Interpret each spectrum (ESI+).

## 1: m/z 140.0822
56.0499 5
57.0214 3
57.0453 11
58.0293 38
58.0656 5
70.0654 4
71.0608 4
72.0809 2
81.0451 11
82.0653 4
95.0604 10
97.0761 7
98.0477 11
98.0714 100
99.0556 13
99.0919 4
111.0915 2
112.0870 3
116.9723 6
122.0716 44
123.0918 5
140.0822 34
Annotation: Ion C6H10N3O+, likely [M+H]+ of C6H9N3O; structure open. Confidence 0.84. RT = 8.4 min

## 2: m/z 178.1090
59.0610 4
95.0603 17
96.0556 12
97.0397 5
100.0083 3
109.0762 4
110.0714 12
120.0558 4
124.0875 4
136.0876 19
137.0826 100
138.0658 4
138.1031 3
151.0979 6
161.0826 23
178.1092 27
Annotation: Fragment formulas: 161.0826 C8H9N4+, 137.0826 C6H9N4+, 136.0876 C7H10N3+, 95.0603 C5H7N2+. The ion is C8H12N5+. Confidence 1.00. RT = 8.4 min

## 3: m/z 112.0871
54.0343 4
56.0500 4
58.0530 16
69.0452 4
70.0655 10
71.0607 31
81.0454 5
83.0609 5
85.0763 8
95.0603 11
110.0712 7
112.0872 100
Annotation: Assigned ions: 95.0603 C5H7N2+, 71.0607 C3H7N2+. The ion is C5H10N3+. Confidence 1.00. RT = 8.4 min

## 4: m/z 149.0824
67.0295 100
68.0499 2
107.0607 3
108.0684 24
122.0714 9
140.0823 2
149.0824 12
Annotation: Fragments: 122.0714 C6H8N3+, 67.0295 C3H3N2+. The ion is C7H9N4+. Confidence 1.00. RT = 8.4 min

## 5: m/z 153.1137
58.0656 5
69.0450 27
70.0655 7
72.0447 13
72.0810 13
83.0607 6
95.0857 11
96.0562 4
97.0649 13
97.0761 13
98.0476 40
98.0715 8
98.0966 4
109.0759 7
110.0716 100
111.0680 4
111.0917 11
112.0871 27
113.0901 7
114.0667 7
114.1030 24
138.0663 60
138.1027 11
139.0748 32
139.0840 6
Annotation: Main product ions: 114.1030 C5H12N3+, 112.0871 C5H10N3+, 110.0716 C5H8N3+, 69.0450 C3H5N2+. The ion is C7H13N4+. Confidence 1.00. RT = 8.4 min

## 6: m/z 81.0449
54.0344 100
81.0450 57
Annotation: The ion is C4H5N2+. Possibly formed in the source. Confidence 0.99. RT = 8.3 min

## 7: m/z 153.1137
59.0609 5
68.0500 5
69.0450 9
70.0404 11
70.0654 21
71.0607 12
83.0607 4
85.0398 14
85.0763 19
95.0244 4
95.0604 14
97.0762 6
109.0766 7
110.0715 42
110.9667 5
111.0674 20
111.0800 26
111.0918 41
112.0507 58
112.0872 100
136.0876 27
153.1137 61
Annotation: Main product ions: 136.0876 C7H10N3+, 112.0872 C5H10N3+, 111.0918 C6H11N2+, 111.0674 C4H7N4+, 110.0715 C5H8N3+, 70.0654 C4H8N+. The ion is C7H13N4+. Confidence 0.99. RT = 8.3 min

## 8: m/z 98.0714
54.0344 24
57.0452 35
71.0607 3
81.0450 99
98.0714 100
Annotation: Peaks explained: 81.0450 C4H5N2+, 57.0452 C2H5N2+, 54.0344 C3H4N+. The ion is C4H8N3+. Confidence 1.00. RT = 8.4 min

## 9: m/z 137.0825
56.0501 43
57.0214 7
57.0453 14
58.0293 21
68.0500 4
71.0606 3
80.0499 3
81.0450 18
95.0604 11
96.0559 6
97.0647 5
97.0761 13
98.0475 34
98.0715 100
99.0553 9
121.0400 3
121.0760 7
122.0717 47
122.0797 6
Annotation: Fragment formulas: 98.0715 C4H8N3+, 56.0501 C3H6N+. The ion is C6H9N4+. Confidence 0.99. RT = 8.4 min

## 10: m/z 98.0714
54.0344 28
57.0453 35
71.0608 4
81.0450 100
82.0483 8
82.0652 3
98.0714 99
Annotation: Main product ions: 81.0450 C4H5N2+, 57.0453 C2H5N2+. The ion is C4H8N3+. Confidence 1.00. RT = 8.4 min

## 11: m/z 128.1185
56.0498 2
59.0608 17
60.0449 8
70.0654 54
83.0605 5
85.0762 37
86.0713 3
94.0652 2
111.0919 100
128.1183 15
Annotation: Fragment formulas: 111.0919 C6H11N2+, 70.0654 C4H8N+. The ion is C6H14N3+. Confidence 1.00. RT = 8.4 min.
Structure candidates for C6H13N3 [M+H]+, most likely first: 2-(2-methyl-4,5-dihydroimidazol-1-yl)ethanamine, CC1=NCCN1CCN (10%); other (90%)

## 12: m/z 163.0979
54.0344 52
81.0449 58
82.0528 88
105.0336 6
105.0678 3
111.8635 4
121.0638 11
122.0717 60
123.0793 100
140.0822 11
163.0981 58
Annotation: Assigned ions: 122.0717 C6H8N3+, 81.0449 C4H5N2+, 54.0344 C3H4N+. The ion is C8H11N4+. Confidence 1.00. RT = 8.4 min

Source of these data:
Organism or sample type: Homo sapiens
MS platform: Q Exactive
Study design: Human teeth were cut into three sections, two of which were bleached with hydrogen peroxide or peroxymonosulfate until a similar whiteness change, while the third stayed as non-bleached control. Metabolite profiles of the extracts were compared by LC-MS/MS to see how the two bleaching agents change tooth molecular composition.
Sample: treatment: no bleaching (control); method: C18 LC-MS/MS positive mode DDA, Q Exactive; material: tooth crown (enamel and dentin)
Title: phase 3 300 human teeth samples
Tags: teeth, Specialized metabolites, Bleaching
